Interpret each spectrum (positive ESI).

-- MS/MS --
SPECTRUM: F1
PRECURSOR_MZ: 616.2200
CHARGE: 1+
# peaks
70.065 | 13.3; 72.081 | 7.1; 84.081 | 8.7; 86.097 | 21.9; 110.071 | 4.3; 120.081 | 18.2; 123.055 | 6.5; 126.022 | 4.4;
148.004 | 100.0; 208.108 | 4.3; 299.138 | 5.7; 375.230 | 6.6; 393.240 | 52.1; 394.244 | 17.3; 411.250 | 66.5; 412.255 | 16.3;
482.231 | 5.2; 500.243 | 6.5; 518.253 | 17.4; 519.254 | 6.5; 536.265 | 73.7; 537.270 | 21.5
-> C26H43NNaO10S2+; most likely C26H43NO10S2 as [M+Na]+. No structure assigned. Class: Steroids and steroid derivatives. Elutes at 181 s.
Candidates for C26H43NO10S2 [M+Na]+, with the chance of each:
CC(CCC(=O)NCCS(=O)(=O)O)C1CCC2C3C(=O)CC4CC(OS(=O)(=O)O)CCC4(C)C3CC(O)C12C (in silico): 0.07
CC(CCC(=O)NCCS(=O)(=O)O)C1CCC2C3C(OS(=O)(=O)O)CC4CC(=O)CCC4(C)C3CC(O)C12C (in silico): 0.04
something else: 0.89
Peaks:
536.265: C26H43NNaO7S+ (loss of SO3)
518.253: C26H41NNaO6S+ (loss of H2O4S)
208.108: C13H15NNa+
126.022: C2H8NO3S+
120.081: C8H10N+
86.097: C5H12N+
84.081: C5H10N+
72.081: C4H10N+
70.065: C4H8N+

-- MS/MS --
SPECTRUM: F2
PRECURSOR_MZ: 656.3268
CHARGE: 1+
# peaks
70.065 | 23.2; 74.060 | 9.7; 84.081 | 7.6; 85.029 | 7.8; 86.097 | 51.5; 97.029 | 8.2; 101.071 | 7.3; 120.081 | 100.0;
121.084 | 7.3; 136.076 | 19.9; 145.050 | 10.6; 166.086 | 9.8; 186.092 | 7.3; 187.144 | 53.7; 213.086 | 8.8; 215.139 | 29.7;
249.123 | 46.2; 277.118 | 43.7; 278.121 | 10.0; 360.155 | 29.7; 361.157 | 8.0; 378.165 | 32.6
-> C33H46N5O9+; most likely C33H45N5O9 as [M+H]+. No structure assigned. Class: Carboxylic acids and derivatives. Elutes at 182 s.
Candidates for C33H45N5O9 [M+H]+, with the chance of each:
CCC(C)C(NC(=O)C(NC(=O)C(CCC(=O)O)NC(=O)C(N)Cc1ccccc1)C(C)O)C(=O)NC(Cc1ccccc1)C(=O)O (in silico): 0.07
CC(C)CC(NC(=O)C(NC(=O)C(CCC(=O)O)NC(=O)C(N)Cc1ccccc1)C(C)O)C(=O)NC(Cc1ccccc1)C(=O)O (in silico): 0.06
something else: 0.87
Peaks:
378.165: C18H24N3O6+
360.155: C18H22N3O5+
277.118: C14H17N2O4+
249.123: C13H17N2O3+
215.139: C10H19N2O3+
213.086: C9H13N2O4+
187.144: C9H19N2O2+
186.092: C12H12NO+
166.086: C9H12NO2+
136.076: C8H10NO+
120.081: C8H10N+
101.071: C4H9N2O+
97.029: C5H5O2+
86.097: C5H12N+
85.029: C4H5O2+
84.081: C5H10N+
74.060: C3H8NO+
70.065: C4H8N+

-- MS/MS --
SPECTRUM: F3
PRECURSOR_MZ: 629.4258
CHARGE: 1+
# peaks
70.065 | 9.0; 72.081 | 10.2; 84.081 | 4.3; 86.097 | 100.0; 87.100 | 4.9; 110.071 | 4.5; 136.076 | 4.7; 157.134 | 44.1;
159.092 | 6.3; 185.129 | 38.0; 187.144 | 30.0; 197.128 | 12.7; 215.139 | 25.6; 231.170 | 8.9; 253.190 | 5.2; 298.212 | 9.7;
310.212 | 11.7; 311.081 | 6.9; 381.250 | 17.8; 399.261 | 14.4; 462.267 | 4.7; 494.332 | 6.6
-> C30H57N6O8+; most likely C30H56N6O8 as [M+H]+. No structure assigned. Elutes at 183 s.
Peaks:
494.332: C25H44N5O5+
399.261: C19H35N4O5+
311.081: C20H11N2O2+
310.212: C16H28N3O3+
298.212: C15H28N3O3+
253.190: C14H25N2O2+
231.170: C11H23N2O3+
215.139: C10H19N2O3+
197.128: C10H17N2O2+
187.144: C9H19N2O2+
185.129: C9H17N2O2+
159.092: C10H11N2+
157.134: C8H17N2O+
136.076: C8H10NO+
110.071: C5H8N3+
86.097: C5H12N+
84.081: C5H10N+
72.081: C4H10N+
70.065: C4H8N+

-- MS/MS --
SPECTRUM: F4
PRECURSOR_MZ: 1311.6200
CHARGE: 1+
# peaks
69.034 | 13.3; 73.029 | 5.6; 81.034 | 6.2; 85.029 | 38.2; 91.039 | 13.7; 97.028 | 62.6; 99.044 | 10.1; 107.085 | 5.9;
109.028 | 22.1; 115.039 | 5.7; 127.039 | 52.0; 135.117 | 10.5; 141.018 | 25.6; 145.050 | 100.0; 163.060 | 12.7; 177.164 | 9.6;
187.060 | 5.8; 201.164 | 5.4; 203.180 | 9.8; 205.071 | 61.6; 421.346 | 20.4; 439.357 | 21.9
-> Ion formula C61H99O30+; adduct and structure open. Elutes at 183 s.
Peaks:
439.357: C30H47O2+
421.346: C30H45O+
205.071: C8H13O6+
203.180: C15H23+
201.164: C15H21+
187.060: C8H11O5+
177.164: C13H21+
163.060: C6H11O5+
145.050: C6H9O4+
141.018: C6H5O4+
135.117: C10H15+
127.039: C6H7O3+
115.039: C5H7O3+
109.028: C6H5O2+
107.085: C8H11+
99.044: C5H7O2+
97.028: C5H5O2+
91.039: C3H7O3+
85.029: C4H5O2+
81.034: C5H5O+
73.029: C3H5O2+
69.034: C4H5O+

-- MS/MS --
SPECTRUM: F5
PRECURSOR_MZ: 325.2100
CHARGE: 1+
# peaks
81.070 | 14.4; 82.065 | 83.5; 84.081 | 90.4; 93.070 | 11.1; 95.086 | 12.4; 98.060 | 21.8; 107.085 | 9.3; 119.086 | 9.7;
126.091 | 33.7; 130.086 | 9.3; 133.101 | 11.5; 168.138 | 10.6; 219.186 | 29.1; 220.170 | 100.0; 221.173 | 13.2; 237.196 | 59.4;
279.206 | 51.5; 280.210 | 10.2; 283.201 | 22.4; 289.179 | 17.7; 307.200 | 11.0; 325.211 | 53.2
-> Ion formula C17H29N2O4+; adduct and structure open. Class: Carboxylic acids and derivatives. Elutes at 184 s.
Peaks:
325.211: C17H29N2O4+ precursor
307.200: C17H27N2O3+ (loss of H2O)
283.201: C15H27N2O3+ (loss of C2H2O)
279.206: C16H27N2O2+ (loss of CH2O2)
237.196: C14H25N2O+ (loss of C3H4O3)
220.170: C14H22NO+
219.186: C14H23N2+
168.138: C10H18NO+
133.101: C10H13+
130.086: C6H12NO2+
126.091: C7H12NO+
119.086: C9H11+
107.085: C8H11+
98.060: C5H8NO+
95.086: C7H11+
93.070: C7H9+
84.081: C5H10N+
82.065: C5H8N+
81.070: C6H9+

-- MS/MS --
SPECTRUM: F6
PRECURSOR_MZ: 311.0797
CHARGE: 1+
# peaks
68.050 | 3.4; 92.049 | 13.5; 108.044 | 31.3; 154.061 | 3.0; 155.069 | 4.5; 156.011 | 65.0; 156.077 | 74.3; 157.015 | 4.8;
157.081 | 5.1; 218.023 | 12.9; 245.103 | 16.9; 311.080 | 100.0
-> Neutral formula C12H14N4O4S ([M+H]+); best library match Sulfadimethoxine, SMILES COc1cc(NS(=O)(=O)c2ccc(N)cc2)nc(OC)n1. Ambiguous: Sulfadoxine (COc1ncnc(NS(=O)(=O)c2ccc(N)cc2)c1OC) fits too. Class: Benzenoids > Benzene and substituted derivatives. Elutes at 185 s.
Peaks:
311.080: C12H15N4O4S+ precursor
245.103: C12H13N4O2+ (loss of H2O2S)
218.023: C6H8N3O4S+ (loss of C6H7N)
156.077: C6H10N3O2+
156.011: C6H6NO2S+
154.061: C6H8N3O2+
108.044: C6H6NO+
92.049: C6H6N+

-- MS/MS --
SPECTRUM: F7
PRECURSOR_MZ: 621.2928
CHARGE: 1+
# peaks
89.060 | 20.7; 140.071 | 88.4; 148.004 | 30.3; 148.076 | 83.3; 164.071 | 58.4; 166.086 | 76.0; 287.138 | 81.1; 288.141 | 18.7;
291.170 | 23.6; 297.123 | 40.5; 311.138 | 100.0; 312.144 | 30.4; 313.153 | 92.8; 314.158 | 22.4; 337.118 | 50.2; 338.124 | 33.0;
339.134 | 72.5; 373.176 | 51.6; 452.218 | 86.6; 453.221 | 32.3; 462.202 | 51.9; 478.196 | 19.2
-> C33H41N4O8+; most likely C33H40N4O8 as [M+H]+. No structure assigned. Class: Tetrapyrroles and derivatives. Elutes at 190 s.
Peaks:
478.196: C26H28N3O6+
462.202: C26H28N3O5+
452.218: C25H30N3O5+
373.176: C20H25N2O5+
339.134: C19H19N2O4+
338.124: C16H20NO7+
337.118: C19H17N2O4+
311.138: C18H19N2O3+
297.123: C17H17N2O3+
291.170: C16H23N2O3+
287.138: C16H19N2O3+
166.086: C9H12NO2+
164.071: C9H10NO2+
148.076: C9H10NO+
140.071: C7H10NO2+

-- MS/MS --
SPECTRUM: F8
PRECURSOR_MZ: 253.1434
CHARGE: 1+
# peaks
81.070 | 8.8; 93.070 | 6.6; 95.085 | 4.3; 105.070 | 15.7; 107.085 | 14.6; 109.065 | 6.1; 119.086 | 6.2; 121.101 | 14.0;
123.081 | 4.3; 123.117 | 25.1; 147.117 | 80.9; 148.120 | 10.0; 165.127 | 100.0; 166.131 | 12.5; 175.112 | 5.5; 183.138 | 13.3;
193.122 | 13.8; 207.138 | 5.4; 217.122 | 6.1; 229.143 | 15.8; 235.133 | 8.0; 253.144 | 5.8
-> Ion formula C14H21O4+; adduct and structure open. Elutes at 190 s.
Peaks:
253.144: C14H21O4+ precursor
235.133: C14H19O3+ (loss of H2O)
217.122: C14H17O2+ (loss of 2 H2O)
207.138: C13H19O2+ (loss of CH2O2)
193.122: C12H17O2+ (loss of C2H4O2)
183.138: C11H19O2+ (loss of C3H2O2)
175.112: C12H15O+ (loss of C2H6O3)
165.127: C11H17O+ (loss of C3H4O3)
147.117: C11H15+
123.117: C9H15+
123.081: C8H11O+
119.086: C9H11+
109.065: C7H9O+
107.085: C8H11+
105.070: C8H9+
95.085: C7H11+
93.070: C7H9+
81.070: C6H9+

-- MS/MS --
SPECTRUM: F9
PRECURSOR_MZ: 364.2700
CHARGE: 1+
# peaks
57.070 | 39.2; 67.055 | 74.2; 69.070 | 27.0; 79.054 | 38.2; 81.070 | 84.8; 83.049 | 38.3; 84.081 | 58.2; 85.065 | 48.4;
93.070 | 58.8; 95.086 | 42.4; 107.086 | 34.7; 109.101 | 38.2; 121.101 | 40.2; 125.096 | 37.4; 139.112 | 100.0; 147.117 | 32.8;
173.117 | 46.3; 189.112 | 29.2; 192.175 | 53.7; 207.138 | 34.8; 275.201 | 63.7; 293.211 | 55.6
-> Ion formula C18H38NO6+; adduct and structure open. Elutes at 190 s.
Peaks:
293.211: C18H29O3+ (loss of H9NO3)
275.201: C18H27O2+ (loss of H11NO4)
192.175: C13H22N+
189.112: C9H17O4+
173.117: C9H17O3+
147.117: C11H15+
139.112: C9H15O+
125.096: C8H13O+
109.101: C8H13+
107.086: C8H11+
95.086: C7H11+
93.070: C7H9+
85.065: C5H9O+
83.049: C5H7O+
81.070: C6H9+
79.054: C6H7+
69.070: C5H9+
67.055: C5H7+
57.070: C4H9+

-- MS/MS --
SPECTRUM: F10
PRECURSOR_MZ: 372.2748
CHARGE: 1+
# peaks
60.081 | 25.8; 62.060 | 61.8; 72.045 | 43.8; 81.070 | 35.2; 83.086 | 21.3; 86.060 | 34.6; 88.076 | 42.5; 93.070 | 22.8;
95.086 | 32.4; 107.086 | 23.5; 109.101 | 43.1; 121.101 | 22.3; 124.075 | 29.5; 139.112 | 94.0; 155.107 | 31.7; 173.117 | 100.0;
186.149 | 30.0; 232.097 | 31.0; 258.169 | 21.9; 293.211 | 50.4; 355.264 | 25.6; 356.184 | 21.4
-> Best ion formula, uncertain: C20H38NO5+. Elutes at 195 s.
Peaks:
293.211: C18H29O3+ (loss of C2H9NO2)
258.169: C13H24NO4+
186.149: C10H20NO2+
173.117: C9H17O3+
155.107: C9H15O2+
139.112: C9H15O+
124.075: C7H10NO+
109.101: C8H13+
107.086: C8H11+
95.086: C7H11+
93.070: C7H9+
88.076: C4H10NO+
86.060: C4H8NO+
83.086: C6H11+
81.070: C6H9+
72.045: C3H6NO+
62.060: C2H8NO+
60.081: C3H10N+

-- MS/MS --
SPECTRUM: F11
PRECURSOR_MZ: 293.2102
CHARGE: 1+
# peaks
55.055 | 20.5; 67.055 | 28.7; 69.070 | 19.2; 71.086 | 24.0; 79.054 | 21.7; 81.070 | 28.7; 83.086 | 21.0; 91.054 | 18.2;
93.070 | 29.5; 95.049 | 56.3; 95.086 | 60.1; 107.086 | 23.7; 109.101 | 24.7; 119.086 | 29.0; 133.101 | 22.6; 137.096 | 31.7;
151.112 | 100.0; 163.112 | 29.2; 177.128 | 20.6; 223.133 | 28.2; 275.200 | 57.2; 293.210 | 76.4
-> Precursor ion composition C18H29O3+; no structure assigned. Possibly an in-source product of F10. Elutes at 195 s.
Peaks:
293.210: C18H29O3+ precursor
275.200: C18H27O2+ (loss of H2O)
223.133: C13H19O3+ (loss of C5H10)
177.128: C12H17O+
163.112: C11H15O+
151.112: C10H15O+
137.096: C9H13O+
133.101: C10H13+
119.086: C9H11+
109.101: C8H13+
107.086: C8H11+
95.086: C7H11+
95.049: C6H7O+
93.070: C7H9+
91.054: C7H7+
83.086: C6H11+
81.070: C6H9+
79.054: C6H7+
71.086: C5H11+
69.070: C5H9+
67.055: C5H7+
55.055: C4H7+

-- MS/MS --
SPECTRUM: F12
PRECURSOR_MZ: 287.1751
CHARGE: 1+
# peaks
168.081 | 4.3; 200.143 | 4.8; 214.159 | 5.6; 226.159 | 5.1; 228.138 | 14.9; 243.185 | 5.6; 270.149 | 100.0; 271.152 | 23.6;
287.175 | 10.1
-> C17H23N2O2+; most likely C17H22N2O2 as [M+H]+. No structure assigned. Elutes at 195 s.
Peaks:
287.175: C17H23N2O2+ precursor
270.149: C17H20NO2+ (loss of NH3)
243.185: C16H23N2+ (loss of CO2)
228.138: C15H18NO+ (loss of C2H5NO)
226.159: C16H20N+ (loss of CH3NO2)
214.159: C15H20N+ (loss of C2H3NO2)
200.143: C14H18N+ (loss of C3H5NO2)
168.081: C12H10N+

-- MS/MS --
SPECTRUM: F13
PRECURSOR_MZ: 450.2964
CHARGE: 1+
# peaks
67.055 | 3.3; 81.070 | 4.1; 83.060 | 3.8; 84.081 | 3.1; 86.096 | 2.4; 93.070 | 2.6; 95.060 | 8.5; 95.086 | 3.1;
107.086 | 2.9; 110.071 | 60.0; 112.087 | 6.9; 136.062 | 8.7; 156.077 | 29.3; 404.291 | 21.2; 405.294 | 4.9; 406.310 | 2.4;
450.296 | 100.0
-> C24H40N3O5+; most likely C24H39N3O5 as [M+H]+. No structure assigned. Class: Carboxylic acids and derivatives. Elutes at 195 s.
Peaks:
450.296: C24H40N3O5+ precursor
404.291: C23H38N3O3+ (loss of CH2O2)
156.077: C6H10N3O2+
136.062: C4H10NO4+
112.087: C5H10N3+
110.071: C5H8N3+
107.086: C8H11+
95.086: C7H11+
95.060: C5H7N2+
93.070: C7H9+
86.096: C5H12N+
84.081: C5H10N+
83.060: C4H7N2+
81.070: C6H9+
67.055: C5H7+

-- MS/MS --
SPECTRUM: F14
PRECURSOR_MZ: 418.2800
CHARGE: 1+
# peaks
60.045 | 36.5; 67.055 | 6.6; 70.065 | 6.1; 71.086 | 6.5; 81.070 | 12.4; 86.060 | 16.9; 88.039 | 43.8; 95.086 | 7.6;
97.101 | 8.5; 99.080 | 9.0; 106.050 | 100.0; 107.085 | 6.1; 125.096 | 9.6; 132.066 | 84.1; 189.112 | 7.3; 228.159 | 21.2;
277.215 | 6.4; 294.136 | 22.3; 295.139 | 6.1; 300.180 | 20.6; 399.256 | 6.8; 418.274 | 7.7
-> C21H40NO7+; most likely C21H39NO7 as [M+H]+. No structure assigned. Elutes at 199 s.
Peaks:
300.180: C15H26NO5+
277.215: C18H29O2+
228.159: C12H22NO3+
189.112: C9H17O4+
132.066: C5H10NO3+
125.096: C8H13O+
107.085: C8H11+
106.050: C3H8NO3+
99.080: C6H11O+
97.101: C7H13+
95.086: C7H11+
88.039: C3H6NO2+
86.060: C4H8NO+
81.070: C6H9+
71.086: C5H11+
70.065: C4H8N+
67.055: C5H7+
60.045: C2H6NO+

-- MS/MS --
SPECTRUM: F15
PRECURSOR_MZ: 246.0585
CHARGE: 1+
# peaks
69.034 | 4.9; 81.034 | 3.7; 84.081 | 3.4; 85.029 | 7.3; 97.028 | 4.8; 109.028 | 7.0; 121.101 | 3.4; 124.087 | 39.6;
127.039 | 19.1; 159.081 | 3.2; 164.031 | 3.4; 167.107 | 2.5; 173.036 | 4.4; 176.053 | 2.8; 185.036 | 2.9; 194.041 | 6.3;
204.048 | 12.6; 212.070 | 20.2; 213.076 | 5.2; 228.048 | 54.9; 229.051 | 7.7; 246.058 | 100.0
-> C13H12NO2S+; most likely C13H11NO2S as [M+H]+. No structure assigned. Elutes at 200 s.
Peaks:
246.058: C13H12NO2S+ precursor
228.048: C13H10NOS+ (loss of H2O)
212.070: C13H10NO2+ (loss of H2S)
204.048: C11H10NOS+ (loss of C2H2O)
176.053: C10H10NS+ (loss of C3H2O2)
159.081: C11H11O+ (loss of C2HNOS)
109.028: C6H5O2+
97.028: C5H5O2+
85.029: C4H5O2+
81.034: C5H5O+
69.034: C4H5O+

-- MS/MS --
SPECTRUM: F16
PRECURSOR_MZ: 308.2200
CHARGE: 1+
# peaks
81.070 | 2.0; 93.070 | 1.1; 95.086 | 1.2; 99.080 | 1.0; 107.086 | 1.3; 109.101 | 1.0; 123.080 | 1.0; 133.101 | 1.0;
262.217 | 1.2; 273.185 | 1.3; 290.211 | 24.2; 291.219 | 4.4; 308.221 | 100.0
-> Ion formula C18H30NO3+; adduct and structure open. Elutes at 200 s.
Peaks:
308.221: C18H30NO3+ precursor
290.211: C18H28NO2+ (loss of H2O)
273.185: C18H25O2+ (loss of H2O + NH3)
262.217: C17H28NO+ (loss of CH2O2)
133.101: C10H13+
123.080: C8H11O+
109.101: C8H13+
107.086: C8H11+
99.080: C6H11O+
95.086: C7H11+
93.070: C7H9+
81.070: C6H9+

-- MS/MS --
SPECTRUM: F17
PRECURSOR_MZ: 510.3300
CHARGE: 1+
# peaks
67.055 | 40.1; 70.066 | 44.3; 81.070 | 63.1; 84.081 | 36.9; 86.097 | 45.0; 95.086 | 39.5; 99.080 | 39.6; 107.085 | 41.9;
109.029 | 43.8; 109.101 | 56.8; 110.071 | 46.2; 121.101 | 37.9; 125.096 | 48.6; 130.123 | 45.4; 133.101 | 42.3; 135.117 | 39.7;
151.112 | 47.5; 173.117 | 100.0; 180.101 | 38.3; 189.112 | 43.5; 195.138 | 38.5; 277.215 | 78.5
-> Ion formula C24H48NO10+; adduct and structure open. Elutes at 201 s.
Peaks:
277.215: C18H29O2+
195.138: C12H19O2+
189.112: C9H17O4+
180.101: C10H14NO2+
173.117: C9H17O3+
151.112: C10H15O+
135.117: C10H15+
133.101: C10H13+
125.096: C8H13O+
109.101: C8H13+
109.029: C6H5O2+
107.085: C8H11+
99.080: C6H11O+
95.086: C7H11+
81.070: C6H9+
67.055: C5H7+

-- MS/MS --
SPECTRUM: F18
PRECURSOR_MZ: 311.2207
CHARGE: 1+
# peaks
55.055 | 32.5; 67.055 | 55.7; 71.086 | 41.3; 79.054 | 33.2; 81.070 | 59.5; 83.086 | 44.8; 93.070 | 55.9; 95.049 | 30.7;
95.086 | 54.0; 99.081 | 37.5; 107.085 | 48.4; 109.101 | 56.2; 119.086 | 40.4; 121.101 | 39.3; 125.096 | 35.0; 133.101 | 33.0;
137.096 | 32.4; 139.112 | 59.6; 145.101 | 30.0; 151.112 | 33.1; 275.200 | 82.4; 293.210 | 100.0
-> Precursor ion composition C18H31O4+; no structure assigned. Elutes at 203 s.
Peaks:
293.210: C18H29O3+ (loss of H2O)
275.200: C18H27O2+ (loss of 2 H2O)
151.112: C10H15O+
145.101: C11H13+
139.112: C9H15O+
137.096: C9H13O+
133.101: C10H13+
125.096: C8H13O+
119.086: C9H11+
109.101: C8H13+
107.085: C8H11+
99.081: C6H11O+
95.086: C7H11+
95.049: C6H7O+
93.070: C7H9+
83.086: C6H11+
81.070: C6H9+
79.054: C6H7+
71.086: C5H11+
67.055: C5H7+
55.055: C4H7+

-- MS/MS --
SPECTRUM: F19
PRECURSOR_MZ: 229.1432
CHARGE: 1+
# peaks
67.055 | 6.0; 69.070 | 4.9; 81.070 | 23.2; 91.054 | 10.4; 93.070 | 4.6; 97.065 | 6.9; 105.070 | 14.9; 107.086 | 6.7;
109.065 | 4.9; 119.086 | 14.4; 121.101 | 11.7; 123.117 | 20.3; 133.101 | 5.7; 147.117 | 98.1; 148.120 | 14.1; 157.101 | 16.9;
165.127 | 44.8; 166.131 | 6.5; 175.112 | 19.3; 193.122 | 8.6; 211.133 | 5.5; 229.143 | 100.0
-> Ion formula C12H21O4+; adduct and structure open. Elutes at 208 s.
Peaks:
229.143: C12H21O4+ precursor
211.133: C12H19O3+ (loss of H2O)
193.122: C12H17O2+ (loss of 2 H2O)
175.112: C12H15O+ (loss of 3 H2O)
165.127: C11H17O+ (loss of CH2O2 + H2O)
157.101: C12H13+ (loss of H8O4)
147.117: C11H15+ (loss of CH6O4)
133.101: C10H13+ (loss of C2H8O4)
123.117: C9H15+
119.086: C9H11+
109.065: C7H9O+
107.086: C8H11+
105.070: C8H9+
97.065: C6H9O+
93.070: C7H9+
91.054: C7H7+
81.070: C6H9+
69.070: C5H9+
67.055: C5H7+

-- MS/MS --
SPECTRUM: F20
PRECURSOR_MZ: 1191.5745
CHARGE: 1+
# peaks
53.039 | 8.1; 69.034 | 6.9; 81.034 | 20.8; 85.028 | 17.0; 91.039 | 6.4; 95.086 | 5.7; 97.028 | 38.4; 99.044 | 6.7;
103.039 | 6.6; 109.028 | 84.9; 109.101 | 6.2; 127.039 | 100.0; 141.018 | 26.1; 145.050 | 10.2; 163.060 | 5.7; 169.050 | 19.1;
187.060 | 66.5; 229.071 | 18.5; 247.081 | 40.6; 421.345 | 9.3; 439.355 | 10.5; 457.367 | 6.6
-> Ion formula C57H91O26+; adduct and structure open. Class: Organooxygen compounds. Elutes at 209 s.
Peaks:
457.367: C30H49O3+
439.355: C30H47O2+
421.345: C30H45O+
247.081: C10H15O7+
229.071: C10H13O6+
187.060: C8H11O5+
169.050: C8H9O4+
163.060: C6H11O5+
145.050: C6H9O4+
141.018: C6H5O4+
127.039: C6H7O3+
109.101: C8H13+
109.028: C6H5O2+
103.039: C4H7O3+
99.044: C5H7O2+
97.028: C5H5O2+
95.086: C7H11+
91.039: C3H7O3+
85.028: C4H5O2+
81.034: C5H5O+
69.034: C4H5O+
53.039: C4H5+

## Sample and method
Organism or sample type: Mus musculus
Mass spectrometer: Q Exactive
Preparation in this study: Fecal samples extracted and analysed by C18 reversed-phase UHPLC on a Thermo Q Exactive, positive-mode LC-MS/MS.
Treatment: control (no sleep disruption)
Strain: C57BL/6N
Method: C18 RP UHPLC, Q Exactive, positive mode
Latitude and longitude as deposited: 42.06 N, 87.67 W
Time: before sleep disruption
Medium: regular chow diet
Material: feces
Study: ONR MouseStudy
